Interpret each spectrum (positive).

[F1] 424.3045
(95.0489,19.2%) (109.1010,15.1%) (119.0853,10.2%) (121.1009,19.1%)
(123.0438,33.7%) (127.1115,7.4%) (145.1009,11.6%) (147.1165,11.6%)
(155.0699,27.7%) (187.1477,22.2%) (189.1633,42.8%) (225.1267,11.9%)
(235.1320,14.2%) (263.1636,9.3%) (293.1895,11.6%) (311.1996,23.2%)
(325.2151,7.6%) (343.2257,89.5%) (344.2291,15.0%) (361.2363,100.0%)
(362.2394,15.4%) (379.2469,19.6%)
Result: Likely formula C24H38O5 ([M+NH4]+, ion C24H42NO5+). Likely class: Prenol lipids. Elutes at 4.8 min.
Peak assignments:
  95.0489 = C6H7O+
  109.1010 = C8H13+
  119.0853 = C9H11+
  123.0438 = C7H7O2+
  127.1115 = C8H15O+
  145.1009 = C11H13+
  147.1165 = C11H15+
  155.0699 = C8H11O3+
  187.1477 = C14H19+
  189.1633 = C14H21+
  225.1267 = C16H17O+
  235.1320 = C14H19O3+
  263.1636 = C16H23O3+
  293.1895 = C21H25O+
  311.1996 = C21H27O2+
  325.2151 = C22H29O2+ (C2H13NO3 lost)
  343.2257 = C22H31O3+ (C2H11NO2 lost)
  361.2363 = C22H33O4+ (C2H9NO lost)
  379.2469 = C22H35O5+ (C2H7N lost)

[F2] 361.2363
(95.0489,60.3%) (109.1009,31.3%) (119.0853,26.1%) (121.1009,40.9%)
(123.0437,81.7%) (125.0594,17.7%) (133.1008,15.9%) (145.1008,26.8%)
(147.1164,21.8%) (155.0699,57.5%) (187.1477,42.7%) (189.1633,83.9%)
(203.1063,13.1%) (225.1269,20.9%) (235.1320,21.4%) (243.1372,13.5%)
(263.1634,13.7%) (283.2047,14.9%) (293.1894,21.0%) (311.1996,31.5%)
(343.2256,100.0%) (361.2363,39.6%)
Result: Composition C22H33O4+; not identified further. Likely class: Prenol lipids. May be an in-source fragment. Elutes at 4.8 min.
Peak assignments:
  95.0489 = C6H7O+
  109.1009 = C8H13+
  119.0853 = C9H11+
  123.0437 = C7H7O2+
  125.0594 = C7H9O2+
  133.1008 = C10H13+
  145.1008 = C11H13+
  147.1164 = C11H15+
  155.0699 = C8H11O3+
  187.1477 = C14H19+
  189.1633 = C14H21+
  203.1063 = C13H15O2+
  235.1320 = C14H19O3+
  243.1372 = C16H19O2+
  263.1634 = C16H23O3+ (C6H10O lost)
  283.2047 = C20H27O+ (C2H6O3 lost)
  293.1894 = C21H25O+ (CH8O3 lost)
  311.1996 = C21H27O2+ (CH6O2 lost)
  343.2256 = C22H31O3+ (H2O lost)
  361.2363 = C22H33O4+ precursor

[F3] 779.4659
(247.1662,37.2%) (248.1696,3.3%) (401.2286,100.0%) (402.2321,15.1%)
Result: Not annotated. Elutes at 4.8 min.

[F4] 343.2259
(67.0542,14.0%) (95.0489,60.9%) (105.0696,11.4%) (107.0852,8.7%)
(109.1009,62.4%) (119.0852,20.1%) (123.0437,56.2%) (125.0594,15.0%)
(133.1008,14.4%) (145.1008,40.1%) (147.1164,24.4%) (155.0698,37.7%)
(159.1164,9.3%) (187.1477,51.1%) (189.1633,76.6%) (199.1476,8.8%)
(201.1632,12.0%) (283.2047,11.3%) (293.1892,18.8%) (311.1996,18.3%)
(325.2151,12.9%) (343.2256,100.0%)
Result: Composition C22H31O3+; not identified further. May be an in-source fragment. Elutes at 4.8 min.
Peak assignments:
  67.0542 = C5H7+
  95.0489 = C6H7O+
  105.0696 = C8H9+
  107.0852 = C8H11+
  109.1009 = C8H13+
  119.0852 = C9H11+
  123.0437 = C7H7O2+
  125.0594 = C7H9O2+
  133.1008 = C10H13+
  145.1008 = C11H13+
  147.1164 = C11H15+
  155.0698 = C8H11O3+
  159.1164 = C12H15+
  187.1477 = C14H19+
  189.1633 = C14H21+
  199.1476 = C15H19+
  201.1632 = C15H21+
  283.2047 = C20H27O+ (C2H4O2 lost)
  293.1892 = C21H25O+ (CH6O2 lost)
  311.1996 = C21H27O2+ (CH4O lost)
  325.2151 = C22H29O2+ (H2O lost)
  343.2256 = C22H31O3+ precursor

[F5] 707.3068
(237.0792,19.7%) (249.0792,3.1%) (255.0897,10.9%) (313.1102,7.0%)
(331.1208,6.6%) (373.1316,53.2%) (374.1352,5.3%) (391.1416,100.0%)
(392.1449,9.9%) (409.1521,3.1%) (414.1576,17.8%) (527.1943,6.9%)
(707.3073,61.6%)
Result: Unknown. Elutes at 4.8 min.

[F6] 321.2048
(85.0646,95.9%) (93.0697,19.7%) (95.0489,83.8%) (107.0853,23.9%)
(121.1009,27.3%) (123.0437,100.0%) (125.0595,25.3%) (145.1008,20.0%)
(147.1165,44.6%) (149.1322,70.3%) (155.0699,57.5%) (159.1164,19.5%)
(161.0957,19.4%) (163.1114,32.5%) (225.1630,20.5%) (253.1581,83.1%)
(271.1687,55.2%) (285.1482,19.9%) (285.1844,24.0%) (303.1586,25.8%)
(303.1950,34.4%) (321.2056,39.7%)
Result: Composition C19H29O4+; not identified further. Elutes at 4.8 min.
Peak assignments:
  85.0646 = C5H9O+
  93.0697 = C7H9+
  95.0489 = C6H7O+
  107.0853 = C8H11+
  123.0437 = C7H7O2+
  125.0595 = C7H9O2+
  145.1008 = C11H13+
  147.1165 = C11H15+
  149.1322 = C11H17+
  155.0699 = C8H11O3+
  159.1164 = C12H15+
  161.0957 = C11H13O+
  163.1114 = C11H15O+
  225.1630 = C17H21+ (C2H8O4 lost)
  253.1581 = C18H21O+ (CH8O3 lost)
  271.1687 = C18H23O2+ (CH6O2 lost)
  285.1844 = C19H25O2+ (2 H2O lost)
  303.1950 = C19H27O3+ (H2O lost)
  321.2056 = C19H29O4+ precursor

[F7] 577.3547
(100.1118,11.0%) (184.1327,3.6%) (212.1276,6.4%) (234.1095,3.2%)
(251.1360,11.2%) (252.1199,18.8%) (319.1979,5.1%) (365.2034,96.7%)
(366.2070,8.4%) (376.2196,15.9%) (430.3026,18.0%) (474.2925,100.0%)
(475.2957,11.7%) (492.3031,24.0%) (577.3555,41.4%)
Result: Likely formula C28H50N4O7 ([M+Na]+, ion C28H50N4NaO7+). Elutes at 4.8 min.
Peak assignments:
  100.1118 = C6H14N+
  212.1276 = C11H18NO3+
  251.1360 = C11H20N2NaO3+
  252.1199 = C11H19NNaO4+
  376.2196 = C18H31N3NaO4+
  430.3026 = C23H41N3NaO3+
  474.2925 = C24H41N3NaO5+
  492.3031 = C24H43N3NaO6+ (C4H7NO lost)
  577.3555 = C28H50N4NaO7+ precursor

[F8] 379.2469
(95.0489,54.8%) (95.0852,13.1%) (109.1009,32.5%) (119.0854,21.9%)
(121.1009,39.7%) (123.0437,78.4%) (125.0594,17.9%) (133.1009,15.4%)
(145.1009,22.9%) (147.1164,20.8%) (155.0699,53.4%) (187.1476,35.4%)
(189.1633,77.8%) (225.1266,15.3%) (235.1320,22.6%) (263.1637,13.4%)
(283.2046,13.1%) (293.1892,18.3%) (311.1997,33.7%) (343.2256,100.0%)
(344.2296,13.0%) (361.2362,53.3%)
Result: Composition C22H35O5+; not identified further. Likely class: Prenol lipids. Elutes at 4.8 min.
Peak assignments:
  95.0489 = C6H7O+
  95.0852 = C7H11+
  109.1009 = C8H13+
  119.0854 = C9H11+
  123.0437 = C7H7O2+
  125.0594 = C7H9O2+
  133.1009 = C10H13+
  145.1009 = C11H13+
  147.1164 = C11H15+
  155.0699 = C8H11O3+
  187.1476 = C14H19+
  189.1633 = C14H21+
  235.1320 = C14H19O3+
  263.1637 = C16H23O3+
  283.2046 = C20H27O+ (C2H8O4 lost)
  293.1892 = C21H25O+ (CH10O4 lost)
  311.1997 = C21H27O2+ (CH8O3 lost)
  343.2256 = C22H31O3+ (2 H2O lost)
  361.2362 = C22H33O4+ (H2O lost)

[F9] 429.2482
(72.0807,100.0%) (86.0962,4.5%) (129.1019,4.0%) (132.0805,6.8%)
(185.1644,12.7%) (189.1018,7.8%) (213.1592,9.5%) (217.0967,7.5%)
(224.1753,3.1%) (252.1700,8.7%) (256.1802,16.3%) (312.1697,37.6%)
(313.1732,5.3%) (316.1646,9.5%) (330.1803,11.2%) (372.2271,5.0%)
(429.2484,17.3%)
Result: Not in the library, but it fragments like Tentoxin (CC(C)CC1NC(=O)C(C)N(C)C(=O)CNC(=O)C(=Cc2ccccc2)N(C)C1=O) offset by +14.0157 = +CH2. 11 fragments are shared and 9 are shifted. That gives C23H32N4O4 ([M+H]+). The link is tentative. Elutes at 4.8 min.
Peak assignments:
  72.0807 = C4H10N+
  86.0962 = C5H12N+
  129.1019 = C6H13N2O+
  132.0805 = C9H10N+
  185.1644 = C10H21N2O+
  189.1018 = C11H13N2O+
  213.1592 = C11H21N2O2+
  217.0967 = C12H13N2O2+
  224.1753 = C12H22N3O+
  252.1700 = C13H22N3O2+
  256.1802 = C16H22N3+
  312.1697 = C18H22N3O2+
  316.1646 = C17H22N3O3+
  330.1803 = C18H24N3O3+ (C5H9NO lost)
  372.2271 = C21H30N3O3+ (C2H3NO lost)
  429.2484 = C23H33N4O4+ precursor

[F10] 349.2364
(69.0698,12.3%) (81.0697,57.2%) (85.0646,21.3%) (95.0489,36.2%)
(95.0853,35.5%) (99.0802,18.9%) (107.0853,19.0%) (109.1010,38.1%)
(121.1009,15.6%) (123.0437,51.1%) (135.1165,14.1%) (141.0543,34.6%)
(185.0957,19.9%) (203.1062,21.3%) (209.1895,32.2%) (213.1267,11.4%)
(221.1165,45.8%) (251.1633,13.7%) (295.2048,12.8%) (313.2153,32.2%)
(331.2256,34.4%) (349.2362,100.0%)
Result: Likely formula C21H32O4 ([M+H]+, ion C21H33O4+). Likely class: Prenol lipids. Elutes at 4.8 min.
Peak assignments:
  69.0698 = C5H9+
  81.0697 = C6H9+
  85.0646 = C5H9O+
  95.0489 = C6H7O+
  95.0853 = C7H11+
  99.0802 = C6H11O+
  107.0853 = C8H11+
  109.1010 = C8H13+
  123.0437 = C7H7O2+
  135.1165 = C10H15+
  141.0543 = C7H9O3+
  185.0957 = C13H13O+
  203.1062 = C13H15O2+
  209.1895 = C14H25O+
  221.1165 = C13H17O3+
  251.1633 = C15H23O3+ (C6H10O lost)
  295.2048 = C21H27O+ (3 H2O lost)
  313.2153 = C21H29O2+ (2 H2O lost)
  331.2256 = C21H31O3+ (H2O lost)
  349.2362 = C21H33O4+ precursor

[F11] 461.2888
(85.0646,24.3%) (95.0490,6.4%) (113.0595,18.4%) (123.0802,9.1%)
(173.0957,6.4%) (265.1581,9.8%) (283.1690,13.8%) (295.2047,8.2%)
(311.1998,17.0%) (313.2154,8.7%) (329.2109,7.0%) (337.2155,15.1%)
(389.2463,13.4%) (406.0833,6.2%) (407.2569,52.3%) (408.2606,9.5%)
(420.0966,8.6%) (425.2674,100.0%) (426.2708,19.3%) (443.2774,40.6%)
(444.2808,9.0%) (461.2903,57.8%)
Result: Composition C27H41O6+; not identified further. Likely class: Steroids and steroid derivatives. Elutes at 4.9 min.
Peak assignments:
  85.0646 = C5H9O+
  95.0490 = C6H7O+
  113.0595 = C6H9O2+
  123.0802 = C8H11O+
  173.0957 = C12H13O+
  283.1690 = C19H23O2+
  295.2047 = C21H27O+
  311.1998 = C21H27O2+
  313.2154 = C21H29O2+
  329.2109 = C21H29O3+
  389.2463 = C27H33O2+ (H8O4 lost)
  407.2569 = C27H35O3+ (3 H2O lost)
  425.2674 = C27H37O4+ (2 H2O lost)
  443.2774 = C27H39O5+ (H2O lost)
  461.2903 = C27H41O6+ precursor

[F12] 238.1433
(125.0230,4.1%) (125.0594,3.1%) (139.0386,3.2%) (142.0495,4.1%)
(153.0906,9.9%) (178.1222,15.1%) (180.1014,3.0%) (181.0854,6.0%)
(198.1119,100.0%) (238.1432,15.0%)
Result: Composition C13H20NO3+; not identified further. Elutes at 4.9 min.
Peak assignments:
  125.0230 = C6H5O3+
  142.0495 = C6H8NO3+ (C7H12 lost)
  153.0906 = C9H13O2+ (C4H7NO lost)
  178.1222 = C11H16NO+ (C2H4O2 lost)
  181.0854 = C10H13O3+ (C3H7N lost)
  198.1119 = C10H16NO3+ (C3H4 lost)
  238.1432 = C13H20NO3+ precursor

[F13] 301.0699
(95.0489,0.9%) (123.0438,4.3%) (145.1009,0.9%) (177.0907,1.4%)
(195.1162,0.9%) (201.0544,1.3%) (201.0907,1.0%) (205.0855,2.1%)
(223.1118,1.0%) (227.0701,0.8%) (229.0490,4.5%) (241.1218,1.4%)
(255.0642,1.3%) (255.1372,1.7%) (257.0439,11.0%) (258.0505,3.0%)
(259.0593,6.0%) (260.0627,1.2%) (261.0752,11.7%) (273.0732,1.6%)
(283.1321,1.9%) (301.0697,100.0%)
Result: Composition C16H13O6+; not identified further. Elutes at 4.9 min.
Peak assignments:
  95.0489 = C6H7O+
  123.0438 = C7H7O2+
  201.0544 = C12H9O3+
  201.0907 = C13H13O2+ (C3O4 lost)
  227.0701 = C14H11O3+ (C2H2O3 lost)
  229.0490 = C13H9O4+ (C3H4O2 lost)
  255.0642 = C15H11O4+ (CH2O2 lost)
  257.0439 = C14H9O5+ (C2H4O lost)
  259.0593 = C14H11O5+ (C2H2O lost)
  301.0697 = C16H13O6+ precursor

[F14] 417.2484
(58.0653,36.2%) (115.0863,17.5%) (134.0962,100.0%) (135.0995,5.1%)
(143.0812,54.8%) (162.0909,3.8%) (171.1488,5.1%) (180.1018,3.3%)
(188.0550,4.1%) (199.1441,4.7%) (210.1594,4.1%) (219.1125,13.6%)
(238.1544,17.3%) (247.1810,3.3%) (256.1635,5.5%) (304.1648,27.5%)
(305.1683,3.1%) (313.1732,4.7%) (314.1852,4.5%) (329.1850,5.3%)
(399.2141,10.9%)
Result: Likely formula C22H32N4O4 ([M+H]+, ion C22H33N4O4+). Likely class: Carboxylic acids and derivatives. Elutes at 4.9 min.
Peak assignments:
  58.0653 = C3H8N+
  115.0863 = C5H11N2O+
  134.0962 = C9H12N+
  143.0812 = C6H11N2O2+
  171.1488 = C9H19N2O+
  199.1441 = C10H19N2O2+
  210.1594 = C11H20N3O+
  219.1125 = C12H15N2O2+
  238.1544 = C12H20N3O2+
  304.1648 = C16H22N3O3+
  314.1852 = C18H24N3O2+
  329.1850 = C19H25N2O3+ (C3H8N2O lost)
  399.2141 = C22H29N3O4+•
Structure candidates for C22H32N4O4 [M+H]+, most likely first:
  CC(C)CC1N=C(O)C(C)N(C)C(=O)CN=C(O)C(Cc2ccccc2)N(C)C1=O (0.14)
  CC(C)CC1NC(=O)C(Cc2ccccc2)N(C)C(=O)CNC(=O)C(C)N(C)C1=O (in silico) (0.03)
  not listed (0.83)

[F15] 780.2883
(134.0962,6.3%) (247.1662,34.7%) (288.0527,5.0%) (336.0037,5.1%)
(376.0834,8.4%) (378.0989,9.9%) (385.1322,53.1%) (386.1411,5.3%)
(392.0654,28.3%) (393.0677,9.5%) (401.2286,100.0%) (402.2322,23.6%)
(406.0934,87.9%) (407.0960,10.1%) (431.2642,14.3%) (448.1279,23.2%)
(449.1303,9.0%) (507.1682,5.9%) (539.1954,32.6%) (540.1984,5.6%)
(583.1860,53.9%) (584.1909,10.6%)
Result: Not annotated. Elutes at 4.9 min.

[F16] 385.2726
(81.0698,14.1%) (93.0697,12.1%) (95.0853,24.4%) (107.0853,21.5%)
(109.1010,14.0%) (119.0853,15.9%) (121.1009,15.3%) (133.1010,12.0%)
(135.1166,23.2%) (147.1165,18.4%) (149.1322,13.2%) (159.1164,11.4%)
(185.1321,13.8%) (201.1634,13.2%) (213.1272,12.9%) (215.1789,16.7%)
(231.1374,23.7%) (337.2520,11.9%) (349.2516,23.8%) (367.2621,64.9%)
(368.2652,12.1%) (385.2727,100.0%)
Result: Composition C25H37O3+; not identified further. Elutes at 4.9 min.
Peak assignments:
  81.0698 = C6H9+
  93.0697 = C7H9+
  95.0853 = C7H11+
  107.0853 = C8H11+
  109.1010 = C8H13+
  119.0853 = C9H11+
  133.1010 = C10H13+
  135.1166 = C10H15+
  147.1165 = C11H15+
  149.1322 = C11H17+
  159.1164 = C12H15+
  185.1321 = C14H17+
  201.1634 = C15H21+
  213.1272 = C15H17O+
  215.1789 = C16H23+
  231.1374 = C15H19O2+
  337.2520 = C24H33O+ (CH4O2 lost)
  349.2516 = C25H33O+ (2 H2O lost)
  367.2621 = C25H35O2+ (H2O lost)
  385.2727 = C25H37O3+ precursor

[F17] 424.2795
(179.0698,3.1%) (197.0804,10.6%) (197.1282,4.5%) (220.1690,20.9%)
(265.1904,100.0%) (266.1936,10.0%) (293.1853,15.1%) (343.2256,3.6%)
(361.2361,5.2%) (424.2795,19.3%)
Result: Likely formula C22H37N3O5 ([M+H]+, ion C22H38N3O5+). Likely class: Carboxylic acids and derivatives. Elutes at 4.9 min.
Peak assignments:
  197.0804 = C10H13O4+
  197.1282 = C10H17N2O2+
  220.1690 = C14H22NO+
  265.1904 = C15H25N2O2+
  293.1853 = C16H25N2O3+
  424.2795 = C22H38N3O5+ precursor

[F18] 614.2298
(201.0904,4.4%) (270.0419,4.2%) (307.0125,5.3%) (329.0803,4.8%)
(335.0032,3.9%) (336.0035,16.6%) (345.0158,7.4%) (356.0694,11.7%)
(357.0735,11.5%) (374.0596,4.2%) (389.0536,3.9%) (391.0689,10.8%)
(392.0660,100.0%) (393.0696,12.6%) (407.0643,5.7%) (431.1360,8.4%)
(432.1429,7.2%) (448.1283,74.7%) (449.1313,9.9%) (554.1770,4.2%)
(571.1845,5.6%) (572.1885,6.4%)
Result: No confident match or formula. Elutes at 5.0 min.

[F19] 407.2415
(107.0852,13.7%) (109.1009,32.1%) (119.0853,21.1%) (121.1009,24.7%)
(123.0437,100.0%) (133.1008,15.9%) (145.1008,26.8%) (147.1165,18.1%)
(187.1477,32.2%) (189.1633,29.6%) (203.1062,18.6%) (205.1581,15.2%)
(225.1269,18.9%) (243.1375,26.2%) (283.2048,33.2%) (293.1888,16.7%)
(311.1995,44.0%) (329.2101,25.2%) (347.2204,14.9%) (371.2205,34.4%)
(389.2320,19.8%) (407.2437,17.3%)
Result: Likely formula C23H34O6 ([M+H]+, ion C23H35O6+). Likely class: Prenol lipids. Elutes at 5.0 min.
Peak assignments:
  107.0852 = C8H11+
  109.1009 = C8H13+
  119.0853 = C9H11+
  123.0437 = C7H7O2+
  133.1008 = C10H13+
  145.1008 = C11H13+
  147.1165 = C11H15+
  187.1477 = C14H19+
  189.1633 = C14H21+
  203.1062 = C13H15O2+
  205.1581 = C14H21O+
  243.1375 = C16H19O2+
  283.2048 = C20H27O+
  293.1888 = C21H25O+
  311.1995 = C21H27O2+ (C2H8O4 lost)
  329.2101 = C21H29O3+ (C2H6O3 lost)
  347.2204 = C21H31O4+ (C2H4O2 lost)
  371.2205 = C23H31O4+ (2 H2O lost)
  389.2320 = C23H33O5+ (H2O lost)
  407.2437 = C23H35O6+ precursor

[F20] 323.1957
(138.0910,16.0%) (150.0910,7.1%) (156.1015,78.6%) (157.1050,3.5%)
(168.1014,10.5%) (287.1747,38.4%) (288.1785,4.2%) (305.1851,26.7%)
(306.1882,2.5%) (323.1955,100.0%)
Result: Ion formula probably C17H27N2O4+. Elutes at 5.0 min.
Peak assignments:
  138.0910 = C8H12NO+
  150.0910 = C9H12NO+
  156.1015 = C8H14NO2+
  168.1014 = C9H14NO2+
  287.1747 = C17H23N2O2+ (2 H2O lost)
  305.1851 = C17H25N2O3+ (H2O lost)
  323.1955 = C17H27N2O4+ precursor

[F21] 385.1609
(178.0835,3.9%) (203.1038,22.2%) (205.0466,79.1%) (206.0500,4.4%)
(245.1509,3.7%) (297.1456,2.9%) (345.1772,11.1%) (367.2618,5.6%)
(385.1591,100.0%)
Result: Likely formula C20H26O6 ([M+Na]+, ion C20H26NaO6+). Elutes at 5.0 min.
Peak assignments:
  203.1038 = C11H16NaO2+
  205.0466 = C9H10NaO4+
  245.1509 = C14H22NaO2+
  385.1591 = C20H26NaO6+ precursor

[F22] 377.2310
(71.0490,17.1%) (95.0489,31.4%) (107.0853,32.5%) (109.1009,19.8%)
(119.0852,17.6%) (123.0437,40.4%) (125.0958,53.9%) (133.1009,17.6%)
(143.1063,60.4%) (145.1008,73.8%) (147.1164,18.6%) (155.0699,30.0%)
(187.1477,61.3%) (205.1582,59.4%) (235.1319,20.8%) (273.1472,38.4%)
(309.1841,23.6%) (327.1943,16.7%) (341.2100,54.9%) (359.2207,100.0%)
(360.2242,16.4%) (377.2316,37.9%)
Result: Composition C22H33O5+; not identified further. Likely class: Prenol lipids. Elutes at 5.0 min.
Peak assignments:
  71.0490 = C4H7O+
  95.0489 = C6H7O+
  107.0853 = C8H11+
  109.1009 = C8H13+
  119.0852 = C9H11+
  123.0437 = C7H7O2+
  125.0958 = C8H13O+
  133.1009 = C10H13+
  143.1063 = C8H15O2+
  145.1008 = C11H13+
  147.1164 = C11H15+
  155.0699 = C8H11O3+
  187.1477 = C14H19+
  205.1582 = C14H21O+
  235.1319 = C14H19O3+
  273.1472 = C17H21O3+
  309.1841 = C21H25O2+ (CH8O3 lost)
  327.1943 = C21H27O3+ (CH6O2 lost)
  341.2100 = C22H29O3+ (2 H2O lost)
  359.2207 = C22H31O4+ (H2O lost)
  377.2316 = C22H33O5+ precursor

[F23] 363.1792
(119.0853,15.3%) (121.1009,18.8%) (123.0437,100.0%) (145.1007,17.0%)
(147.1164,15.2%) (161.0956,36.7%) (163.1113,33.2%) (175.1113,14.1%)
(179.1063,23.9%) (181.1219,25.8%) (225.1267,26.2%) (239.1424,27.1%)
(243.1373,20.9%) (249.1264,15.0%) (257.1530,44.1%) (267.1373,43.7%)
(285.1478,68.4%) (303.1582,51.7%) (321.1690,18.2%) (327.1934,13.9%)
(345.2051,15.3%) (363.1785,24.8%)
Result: Likely formula C20H26O6 ([M+H]+, ion C20H27O6+). Elutes at 5.0 min.
Peak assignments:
  119.0853 = C9H11+
  123.0437 = C7H7O2+
  145.1007 = C11H13+
  147.1164 = C11H15+
  161.0956 = C11H13O+
  163.1113 = C11H15O+
  175.1113 = C12H15O+
  179.1063 = C11H15O2+
  181.1219 = C11H17O2+
  225.1267 = C16H17O+
  239.1424 = C17H19O+
  243.1373 = C16H19O2+
  249.1264 = C18H17O+
  257.1530 = C17H21O2+
  267.1373 = C18H19O2+ (C2H8O4 lost)
  285.1478 = C18H21O3+ (C2H6O3 lost)
  303.1582 = C18H23O4+ (C2H4O2 lost)
  321.1690 = C18H25O5+ (C2H2O lost)
  363.1785 = C20H27O6+ precursor

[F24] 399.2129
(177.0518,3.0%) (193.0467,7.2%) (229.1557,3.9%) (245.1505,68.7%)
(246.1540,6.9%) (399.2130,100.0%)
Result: Likely formula C22H32O5 ([M+Na]+, ion C22H32NaO5+). Likely class: Prenol lipids. Elutes at 5.0 min.
Peak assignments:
  177.0518 = C8H10NaO3+
  193.0467 = C8H10NaO4+
  229.1557 = C14H22NaO+
  245.1505 = C14H22NaO2+
  399.2130 = C22H32NaO5+ precursor

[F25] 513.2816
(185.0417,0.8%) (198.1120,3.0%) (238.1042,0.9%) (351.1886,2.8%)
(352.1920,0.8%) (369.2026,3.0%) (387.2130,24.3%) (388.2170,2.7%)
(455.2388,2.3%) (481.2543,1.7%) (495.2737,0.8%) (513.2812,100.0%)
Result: Likely formula C28H42O7 ([M+Na]+, ion C28H42NaO7+). Likely class: Steroids and steroid derivatives. Elutes at 5.0 min.
Peak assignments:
  369.2026 = C21H30NaO4+
  387.2130 = C21H32NaO5+
  455.2388 = C25H36NaO6+ (C3H6O lost)
  481.2543 = C27H38NaO6+ (CH4O lost)
  513.2812 = C28H42NaO7+ precursor

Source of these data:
Organism: Alternaria
MS platform: Q Exactive
Time: 3 weeks
Method: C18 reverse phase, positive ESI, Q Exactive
Extract: ethyl acetate
Material: fungal culture extract
Title: Chemical and Genetic Fungal Diversity
